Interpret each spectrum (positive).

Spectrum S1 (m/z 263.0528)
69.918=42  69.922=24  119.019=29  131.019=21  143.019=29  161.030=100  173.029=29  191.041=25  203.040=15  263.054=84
Unassigned. CE 27.5.

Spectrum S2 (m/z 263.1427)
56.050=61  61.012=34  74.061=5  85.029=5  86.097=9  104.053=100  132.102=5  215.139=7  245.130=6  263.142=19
Likely formula C11H22N2O3S ([M+H]+, ion C11H23N2O3S+). Likely class: Carboxylic acids and derivatives. Confidence 0.97. CE 27.5.
Peak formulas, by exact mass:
  263.142 C11H23N2O3S+ precursor
  215.139 C10H19N2O3+ (loss of CH4S)
  132.102 C6H14NO2+ (loss of C5H9NOS)
  104.053 C4H10NS+ (loss of C7H13NO3)
  86.097 C5H12N+ (loss of C6H11NO3S)
  85.029 C4H5O2+ (loss of C7H18N2OS)
  74.061 C3H8NO+ (loss of C8H15NO2S)
  61.012 C2H5S+
  56.050 C3H6N+
Ranked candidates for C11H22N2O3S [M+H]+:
  methionylisoleucine, CCC(C)C(NC(=O)C(N)CCSC)C(=O)O 0.30
  Met-Leu, CSCCC(N)C(=O)NC(CC(C)C)C(=O)O 0.17
  none of these 0.53

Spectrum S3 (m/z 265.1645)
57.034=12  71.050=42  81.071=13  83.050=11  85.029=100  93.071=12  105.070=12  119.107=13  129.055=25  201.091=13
Likely formula C12H24O6 ([M+H]+, ion C12H25O6+). Confidence 0.99. CE 27.5.
Peak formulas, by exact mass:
  129.055 C6H9O3+ (loss of C6H16O3)
  119.107 C6H15O2+ (loss of C6H10O4)
  105.070 C8H9+ (loss of C4H16O6)
  93.071 C7H9+ (loss of C5H16O6)
  85.029 C4H5O2+ (loss of C8H20O4)
  83.050 C5H7O+ (loss of C7H18O5)
  81.071 C6H9+ (loss of C6H16O6)
  71.050 C4H7O+ (loss of C8H18O5)
  57.034 C3H5O+

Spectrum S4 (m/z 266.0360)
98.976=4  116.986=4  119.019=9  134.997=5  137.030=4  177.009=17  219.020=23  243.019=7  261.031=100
No confident match or formula. CE 27.5.

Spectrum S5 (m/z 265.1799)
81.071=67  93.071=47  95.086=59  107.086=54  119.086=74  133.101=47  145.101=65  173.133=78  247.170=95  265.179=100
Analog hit: Dihydroartemisinin | CC1CCC2C(C)C(O)OC3OC4(C)CCC1C32OO4 | [M+H-H2O]+ | delta -1.9793 | +CH2 -O. Ion formula C16H25O3+. The link is tentative. CE 27.5.
Peak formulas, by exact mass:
  265.179 C16H25O3+ precursor
  247.170 C16H23O2+ (loss of H2O)
  145.101 C11H13+ (loss of C5H12O3)
  133.101 C10H13+ (loss of C6H12O3)
  119.086 C9H11+ (loss of C7H14O3)
  107.086 C8H11+ (loss of C8H14O3)
  95.086 C7H11+ (loss of C9H14O3)
  93.071 C7H9+ (loss of C9H16O3)
  81.071 C6H9+ (loss of C10H16O3)

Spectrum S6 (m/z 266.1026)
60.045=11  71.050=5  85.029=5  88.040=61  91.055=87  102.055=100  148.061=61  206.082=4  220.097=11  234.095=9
Likely formula C13H15NO5 ([M+H]+, ion C13H16NO5+). Confidence 0.98. CE 27.5.
Peak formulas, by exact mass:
  220.097 C12H14NO3+ (loss of CH2O2)
  206.082 C11H12NO3+ (loss of C2H4O2)
  148.061 C5H10NO4+ (loss of C8H6O)
  102.055 C4H8NO2+ (loss of C9H8O3)
  91.055 C7H7+ (loss of C6H9NO5)
  88.040 C3H6NO2+ (loss of C10H10O3)
  85.029 C4H5O2+ (loss of C9H11NO3)
  71.050 C4H7O+ (loss of C9H9NO4)
  60.045 C2H6NO+

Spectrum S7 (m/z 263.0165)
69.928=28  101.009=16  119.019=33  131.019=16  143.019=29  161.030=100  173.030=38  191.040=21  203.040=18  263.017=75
Not annotated. CE 27.5.

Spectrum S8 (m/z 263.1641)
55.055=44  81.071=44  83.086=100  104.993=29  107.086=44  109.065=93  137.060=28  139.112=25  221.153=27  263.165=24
The ion is C16H23O3+. Confidence 1.00. CE 27.5.
Peak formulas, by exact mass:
  263.165 C16H23O3+ precursor
  221.153 C14H21O2+ (loss of C2H2O)
  139.112 C9H15O+ (loss of C7H8O2)
  137.060 C8H9O2+ (loss of C8H14O)
  109.065 C7H9O+ (loss of C9H14O2)
  107.086 C8H11+ (loss of C8H12O3)
  83.086 C6H11+ (loss of C10H12O3)
  81.071 C6H9+ (loss of C10H14O3)
  55.055 C4H7+

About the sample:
Species named by the depositors: Causonis japonica
Mass spectrometer: Q Exactive
Project: Reference metabolome of Causonis japonica, several tissues, redundant spectra removed
